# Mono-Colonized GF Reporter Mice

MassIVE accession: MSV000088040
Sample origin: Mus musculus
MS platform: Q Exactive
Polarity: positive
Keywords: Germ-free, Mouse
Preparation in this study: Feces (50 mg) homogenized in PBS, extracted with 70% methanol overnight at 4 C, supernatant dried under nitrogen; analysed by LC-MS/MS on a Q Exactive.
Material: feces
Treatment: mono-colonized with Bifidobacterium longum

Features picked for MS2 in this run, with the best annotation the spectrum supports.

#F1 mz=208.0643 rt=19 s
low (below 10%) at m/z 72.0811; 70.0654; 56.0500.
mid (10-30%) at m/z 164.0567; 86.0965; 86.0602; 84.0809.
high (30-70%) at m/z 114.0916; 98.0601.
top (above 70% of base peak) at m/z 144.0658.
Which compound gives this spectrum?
C7H14NO4S+; most likely C7H13NO4S as [M+H]+. No structure assigned.
Peak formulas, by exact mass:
  56.0500 = C3H6N+
  70.0654 = C4H8N+
  72.0811 = C4H10N+
  84.0809 = C5H10N+
  86.0602 = C4H8NO+
  86.0965 = C5H12N+
  98.0601 = C5H8NO+
  114.0916 = C6H12NO+ (loss of CH2O3S)
  144.0658 = C6H10NO3+ (loss of CH4OS)
Structure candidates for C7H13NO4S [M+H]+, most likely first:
  N-Acetylmethionine sulfoxide, CC(=O)NC(CCS(C)=O)C(=O)O (0.16)
  something else (0.84)

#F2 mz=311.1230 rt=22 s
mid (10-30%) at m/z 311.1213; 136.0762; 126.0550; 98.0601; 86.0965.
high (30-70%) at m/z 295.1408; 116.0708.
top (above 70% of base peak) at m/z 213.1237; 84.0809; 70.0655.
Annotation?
C14H19N2O6+; most likely C14H18N2O6 as [M+H]+. No structure assigned.
Peak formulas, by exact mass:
  70.0655 = C4H8N+
  84.0809 = C5H10N+
  86.0965 = C5H12N+
  98.0601 = C5H8NO+
  116.0708 = C5H10NO2+
  126.0550 = C6H8NO2+
  136.0762 = C8H10NO+
  213.1237 = C10H17N2O3+ (loss of C4H2O3)
  311.1213 = C14H19N2O6+ (precursor)
Structure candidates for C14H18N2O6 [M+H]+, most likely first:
  tyrosylglutamic acid, NC(Cc1ccc(O)cc1)C(=O)NC(CCC(=O)O)C(=O)O (0.49)
  something else (0.51)

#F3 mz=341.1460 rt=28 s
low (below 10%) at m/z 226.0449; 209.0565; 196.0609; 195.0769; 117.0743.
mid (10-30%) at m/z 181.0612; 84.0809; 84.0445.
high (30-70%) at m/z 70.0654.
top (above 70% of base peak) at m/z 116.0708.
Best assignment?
C14H21N4O6+; most likely C14H20N4O6 as [M+H]+. No structure assigned.
Peak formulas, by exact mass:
  70.0654 = C4H8N+
  84.0445 = C4H6NO+
  84.0809 = C5H10N+
  116.0708 = C5H10NO2+
  181.0612 = C8H9N2O3+
  195.0769 = C9H11N2O3+
  196.0609 = C9H10NO4+
  209.0565 = C9H9N2O4+
Structure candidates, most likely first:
  NC(=O)CC(NC(=O)C1CCC(=O)N1)C(=O)N1CCCC1C(=O)O as [M+H]+ (in silico) (0.16)
  Glu-Asn-Pro, NC(=O)CC(NC(=O)C(N)CCC(=O)O)C(=O)N1CCCC1C(=O)O as [M+H-H2O]+ (0.04)
  something else (0.80)

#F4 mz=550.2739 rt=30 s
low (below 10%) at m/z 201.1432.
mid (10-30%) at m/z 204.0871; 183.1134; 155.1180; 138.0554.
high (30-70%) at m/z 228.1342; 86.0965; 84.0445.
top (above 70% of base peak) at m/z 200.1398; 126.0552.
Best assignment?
C22H40N5O11+; most likely C22H39N5O11 as [M+H]+. No structure assigned.
Peak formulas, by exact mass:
  84.0445 = C4H6NO+
  86.0965 = C5H12N+
  126.0552 = C6H8NO2+
  138.0554 = C7H8NO2+
  155.1180 = C8H15N2O+
  183.1134 = C9H15N2O2+
  200.1398 = C9H18N3O2+
  204.0871 = C8H14NO5+
  228.1342 = C10H18N3O3+
Structure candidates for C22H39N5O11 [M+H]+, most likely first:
  CCC(C)C(NC(=O)C(N)CC(=O)NC1OC(CO)C(O)C(O)C1NC(C)=O)C(=O)NC(C(=O)O)C(C)O (in silico) (0.08)
  CCC(C)C(NC(=O)C(N)CC(N)=O)C(=O)NC(C(=O)O)C(C)OC1OC(CO)C(O)C(O)C1NC(C)=O (in silico) (0.03)
  something else (0.89)

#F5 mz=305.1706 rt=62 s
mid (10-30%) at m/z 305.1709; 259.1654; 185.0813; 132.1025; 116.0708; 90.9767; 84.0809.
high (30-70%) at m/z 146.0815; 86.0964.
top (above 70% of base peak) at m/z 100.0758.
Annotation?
C13H25N2O6+; most likely C13H24N2O6 as [M+H]+. No structure assigned. Likely class: Carboxylic acids and derivatives.
Peak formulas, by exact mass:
  84.0809 = C5H10N+
  86.0964 = C5H12N+
  100.0758 = C5H10NO+
  116.0708 = C5H10NO2+
  132.1025 = C6H14NO2+
  146.0815 = C6H12NO3+
  185.0813 = C9H13O4+
  259.1654 = C12H23N2O4+ (loss of CH2O2)
  305.1709 = C13H25N2O6+ (precursor)

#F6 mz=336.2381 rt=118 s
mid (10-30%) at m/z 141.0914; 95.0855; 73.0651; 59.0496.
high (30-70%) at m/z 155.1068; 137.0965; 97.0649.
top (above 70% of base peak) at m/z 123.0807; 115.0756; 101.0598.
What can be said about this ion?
The ion is C16H34NO6+.
Peak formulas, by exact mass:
  59.0496 = C3H7O+
  73.0651 = C4H9O+
  95.0855 = C7H11+
  97.0649 = C6H9O+
  101.0598 = C5H9O2+
  115.0756 = C6H11O2+
  123.0807 = C8H11O+
  137.0965 = C9H13O+
  141.0914 = C8H13O2+
  155.1068 = C9H15O2+

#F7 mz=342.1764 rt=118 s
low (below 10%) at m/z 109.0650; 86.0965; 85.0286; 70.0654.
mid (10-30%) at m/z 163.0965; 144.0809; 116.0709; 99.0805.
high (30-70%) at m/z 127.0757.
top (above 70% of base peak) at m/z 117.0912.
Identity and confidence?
The ion is C13H28NO9+. Likely class: Fatty Acyls.
Peak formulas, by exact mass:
  85.0286 = C4H5O2+
  99.0805 = C6H11O+
  109.0650 = C7H9O+
  117.0912 = C6H13O2+
  127.0757 = C7H11O2+
  163.0965 = C7H15O4+

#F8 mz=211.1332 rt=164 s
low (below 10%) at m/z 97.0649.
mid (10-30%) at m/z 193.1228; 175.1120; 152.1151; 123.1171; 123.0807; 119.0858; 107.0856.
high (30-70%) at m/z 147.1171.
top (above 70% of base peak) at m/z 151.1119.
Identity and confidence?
Level 3: related to the [M+H]+ ion of Methyl jasmonate, CCC=CCC1C(=O)CCC1CC(=O)OC, with -CH2 (-14.0157 Da). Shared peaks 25, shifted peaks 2. Ion C12H19O3+, neutral C12H18O3. The link is tentative.
Peak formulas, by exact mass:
  97.0649 = C6H9O+
  107.0856 = C8H11+
  119.0858 = C9H11+ (loss of C3H8O3)
  123.0807 = C8H11O+ (loss of C4H8O2)
  123.1171 = C9H15+ (loss of C3H4O3)
  147.1171 = C11H15+ (loss of CH2O2 + H2O)
  151.1119 = C10H15O+ (loss of C2H4O2)
  175.1120 = C12H15O+ (loss of 2 H2O)
  193.1228 = C12H17O2+ (loss of H2O)

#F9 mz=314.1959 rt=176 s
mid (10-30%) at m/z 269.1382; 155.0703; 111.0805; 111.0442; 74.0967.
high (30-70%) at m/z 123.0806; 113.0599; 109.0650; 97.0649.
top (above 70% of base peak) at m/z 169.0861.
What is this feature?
The ion is C16H28NO5+.
Peak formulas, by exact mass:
  97.0649 = C6H9O+
  109.0650 = C7H9O+
  111.0442 = C6H7O2+
  111.0805 = C7H11O+
  113.0599 = C6H9O2+
  123.0806 = C8H11O+
  155.0703 = C8H11O3+
  169.0861 = C9H13O3+
  269.1382 = C14H21O5+ (loss of C2H7N)

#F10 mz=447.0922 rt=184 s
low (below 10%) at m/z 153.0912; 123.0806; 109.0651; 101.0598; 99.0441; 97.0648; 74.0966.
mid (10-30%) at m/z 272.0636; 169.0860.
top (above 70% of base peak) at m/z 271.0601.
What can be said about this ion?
C21H19O11+; most likely C21H18O11 as [M+H]+. No structure assigned. Likely class: Flavonoids.
Peak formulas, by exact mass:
  97.0648 = C6H9O+
  109.0651 = C7H9O+
  123.0806 = C8H11O+
  169.0860 = C9H13O3+
  271.0601 = C15H11O5+
Structure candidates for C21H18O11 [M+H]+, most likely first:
  apigenin-7-O-glucuronide, O=C(O)C1OC(Oc2cc(O)c3c(=O)cc(-c4ccc(O)cc4)oc3c2)C(O)C(O)C1O (0.07)
  O=C(O)C1OC(Oc2ccc(-c3cc(=O)c4c(O)cc(O)cc4o3)cc2)C(O)C(O)C1O (0.03)
  something else (0.90)

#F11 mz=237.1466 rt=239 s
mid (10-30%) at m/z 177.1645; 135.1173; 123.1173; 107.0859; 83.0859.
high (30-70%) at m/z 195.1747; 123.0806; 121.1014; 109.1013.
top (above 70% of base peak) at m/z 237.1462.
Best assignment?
C12H22NaO3+; most likely C12H22O3 as [M+Na]+. No structure assigned. This ion alone may not settle the call.
Peak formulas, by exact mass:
  83.0859 = C6H11+
  107.0859 = C8H11+
  109.1013 = C8H13+
  121.1014 = C9H13+
  123.0806 = C8H11O+
  123.1173 = C9H15+
  135.1173 = C10H15+
  237.1462 = C12H22NaO3+ (precursor)
